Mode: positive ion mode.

{"spectrum_id": "F1", "precursor_mz": 608.3867, "charge_state": "1+", "mz": [89.060, 133.086, 177.114, 195.187, 213.124, 223.181, 251.176, 267.157, 591.361, 608.382], "i": [54, 95, 55, 20, 22, 31, 25, 100, 19, 23], "ion": ["C4H9O2+", "C6H13O3+", "C8H17O4+", "", "", "", "", "C15H23O4+", "C26H55O14+ (loss of NH3)", "C26H58NO14+ (precursor)"]}
ID: The ion is C26H58NO14+. Confidence 1.00. RT = 204 s

{"spectrum_id": "F2", "precursor_mz": 344.2560, "charge_state": "1+", "mz": [86.097, 87.100, 105.034, 106.037, 163.076, 164.078, 199.181, 200.184, 227.177, 231.173], "i": [100, 6, 39, 3, 33, 3, 44, 7, 3, 7], "ion": ["C5H12N+", "", "C7H5O+", "", "C10H11O2+ (loss of C7H23N3O2)", "", "C11H23N2O+ (loss of C6H11NO3)", "", "", "C11H23N2O3+ (loss of C6H11NO)"]}
ID: Ion C17H34N3O4+, likely [M+H]+ of C17H33N3O4; structure open. Confidence 1.00. RT = 212 s.
Chance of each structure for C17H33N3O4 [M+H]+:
  Leu-Leu-Val, CC(C)CC(N)C(=O)NC(CC(C)C)C(=O)NC(C(=O)O)C(C)C (0.06)
  Ile-Leu-Val, CCC(C)C(N)C(=O)NC(CC(C)C)C(=O)NC(C(=O)O)C(C)C (0.03)
  Leu-Ile-Val, CCC(C)C(NC(=O)C(N)CC(C)C)C(=O)NC(C(=O)O)C(C)C (0.03)
  other (0.88)

{"spectrum_id": "F3", "precursor_mz": 473.2446, "charge_state": "1+", "mz": [86.096, 104.053, 116.071, 146.064, 174.058, 217.102, 218.105, 229.157, 245.096, 246.099], "i": [8, 14, 13, 66, 17, 67, 8, 6, 100, 14], "ion": ["C5H12N+", "C4H10NS+", "C5H10NO2+", "C6H12NOS+", "C7H12NO2S+", "", "", "C11H21N2O3+", "", ""]}
ID: Ion C21H37N4O6S+, likely [M+H]+ of C21H36N4O6S; structure open. Confidence 0.98. RT = 212 s.
Chance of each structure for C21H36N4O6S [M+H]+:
  CCC(C)C(NC(=O)C(C)NC(=O)C(CCSC)NC(C)=O)C(=O)N1CCCC1C(=O)O (in silico) (0.09)
  CSCCC(NC(C)=O)C(=O)NC(C)C(=O)NC(CC(C)C)C(=O)N1CCCC1C(=O)O (in silico) (0.05)
  other (0.86)

{"spectrum_id": "F4", "precursor_mz": 308.1868, "charge_state": "1+", "mz": [93.069, 95.050, 105.043, 121.065, 148.077, 149.076, 193.171, 194.083, 215.021, 245.066], "i": [7, 3, 3, 100, 12, 2, 3, 6, 2, 4], "ion": ["C7H9+", "", "", "C8H9O+ (loss of C9H17NO3)", "C9H10NO+ (loss of C8H16O3)", "", "", "C10H12NO3+ (loss of C7H14O)", "", ""]}
ID: Ion C17H26NO4+, likely [M+H]+ of C17H25NO4; structure open. Confidence 0.96. RT = 214 s.
Chance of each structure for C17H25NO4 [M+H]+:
  CCCCCC(=O)CC(NCCc1ccc(O)cc1)C(=O)O (in silico) (0.17)
  other (0.83)

{"spectrum_id": "F5", "precursor_mz": 475.2937, "charge_state": "1+", "mz": [70.066, 120.081, 121.085, 219.149, 220.153, 229.155, 230.160, 279.138, 297.150, 376.227], "i": [11, 22, 4, 13, 4, 100, 9, 6, 4, 4], "ion": ["C4H8N+", "C8H10N+", "", "C13H19N2O+", "", "C11H21N2O3+", "", "C14H19N2O4+ (loss of C11H20N2O)", "", ""]}
ID: Ion C25H39N4O5+, likely [M+H]+ of C25H38N4O5; structure open. Confidence 0.97. RT = 224 s.
Chance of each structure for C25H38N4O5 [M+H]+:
  CCC(C)C(NC(=O)C1CCCN1C(=O)C(Cc1ccccc1)NC(=O)C(N)C(C)C)C(=O)O (in silico) (0.12)
  CC(C)CC(NC(=O)C1CCCN1C(=O)C(Cc1ccccc1)NC(=O)C(N)C(C)C)C(=O)O (in silico) (0.05)
  other (0.83)

{"spectrum_id": "F6", "precursor_mz": 531.2502, "charge_state": "1+", "mz": [116.070, 163.087, 211.091, 239.085, 267.080, 268.084, 352.170, 353.175, 380.166, 495.230], "i": [10, 8, 12, 16, 81, 9, 100, 25, 33, 20], "ion": ["C5H10NO2+", "C9H11N2O+", "", "", "", "", "", "", "", "C32H29F2N2O+ (loss of 2 H2O)"]}
ID: Best formula C32H32F2N2O3 as [M+H]+; not identified further. RT = 224 s

{"spectrum_id": "F7", "precursor_mz": 477.2141, "charge_state": "1+", "mz": [199.076, 211.075, 223.076, 237.091, 251.108, 261.128, 279.139, 280.142, 297.149, 298.154], "i": [14, 21, 30, 41, 17, 23, 100, 19, 100, 23], "ion": ["C13H11O2+", "C14H11O2+", "C15H11O2+", "C16H13O2+", "C17H15O2+", "C19H17O+", "C19H19O2+ (loss of C6H14O7)", "", "C19H21O3+ (loss of C6H12O6)", ""]}
ID: Ion C25H33O9+, likely [M+H]+ of C25H32O9; structure open. Confidence 0.99. RT = 226 s

{"spectrum_id": "F8", "precursor_mz": 499.1965, "charge_state": "1+", "mz": [151.040, 169.050, 185.082, 223.080, 258.084, 267.092, 354.280, 371.114, 400.288, 499.196], "i": [18, 3, 6, 3, 5, 3, 6, 4, 4, 100], "ion": ["C8H7O3+", "C8H9O4+", "C9H13O4+", "C8H15O7+", "", "", "", "", "", "C25H32NaO9+ (precursor)"]}
ID: Ion C25H32NaO9+, likely [M+Na]+ of C25H32O9; structure open. Another ion of the same compound would help confirm this. Confidence 0.93. RT = 226 s

{"spectrum_id": "F9", "precursor_mz": 554.2997, "charge_state": "1+", "mz": [120.081, 121.085, 165.103, 166.088, 242.082, 248.142, 259.109, 276.136, 277.138, 279.172], "i": [100, 11, 64, 13, 12, 11, 17, 57, 10, 10], "ion": ["C8H10N+", "", "C9H13N2O+", "C9H12NO2+", "C14H12NO3+", "", "C14H15N2O3+", "C14H18N3O3+", "", "C15H23N2O3+"]}
ID: Ion C29H40N5O6+, likely [M+H]+ of C29H39N5O6; structure open. Confidence 0.98. RT = 240 s.
Chance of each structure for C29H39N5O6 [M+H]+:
  CC(C)CC(NC(=O)C(CCC(N)=O)NC(=O)C(N)Cc1ccccc1)C(=O)NC(Cc1ccccc1)C(=O)O (in silico) (0.11)
  CCC(C)C(NC(=O)C(CCC(N)=O)NC(=O)C(N)Cc1ccccc1)C(=O)NC(Cc1ccccc1)C(=O)O (in silico) (0.06)
  other (0.83)

{"spectrum_id": "F10", "precursor_mz": 321.1976, "charge_state": "1+", "mz": [91.054, 93.070, 97.077, 103.055, 105.071, 121.065, 122.070, 201.140, 202.140, 321.198], "i": [9, 7, 5, 6, 27, 71, 4, 100, 9, 100], "ion": ["C7H7+", "C7H9+", "C5H9N2+", "C8H7+", "C8H9+", "C8H9O+", "", "C13H17N2+ (loss of C8H8O)", "", "C21H25N2O+ (precursor)"]}
ID: The ion is C21H25N2O+. Confidence 0.99. RT = 241 s

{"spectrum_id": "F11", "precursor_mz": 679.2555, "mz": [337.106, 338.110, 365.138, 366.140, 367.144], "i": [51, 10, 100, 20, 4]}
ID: No confident match or formula. RT = 249 s

{"spectrum_id": "F12", "precursor_mz": 389.2701, "charge_state": "1+", "mz": [145.101, 157.103, 159.117, 171.117, 197.134, 211.150, 335.237, 353.249, 354.252, 371.259], "i": [26, 28, 29, 31, 30, 28, 25, 100, 30, 43], "ion": ["C11H13+", "C12H13+", "C12H15+", "C13H15+", "C15H17+ (loss of C9H20O4)", "C16H19+ (loss of C8H18O4)", "C24H31O+ (loss of 3 H2O)", "C24H33O2+ (loss of 2 H2O)", "", "C24H35O3+ (loss of H2O)"]}
ID: The ion is C24H37O4+. Class: Steroids and steroid derivatives. Confidence 0.99. RT = 253 s

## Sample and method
Species: Homo sapiens
Acquired on: maXis
Preparation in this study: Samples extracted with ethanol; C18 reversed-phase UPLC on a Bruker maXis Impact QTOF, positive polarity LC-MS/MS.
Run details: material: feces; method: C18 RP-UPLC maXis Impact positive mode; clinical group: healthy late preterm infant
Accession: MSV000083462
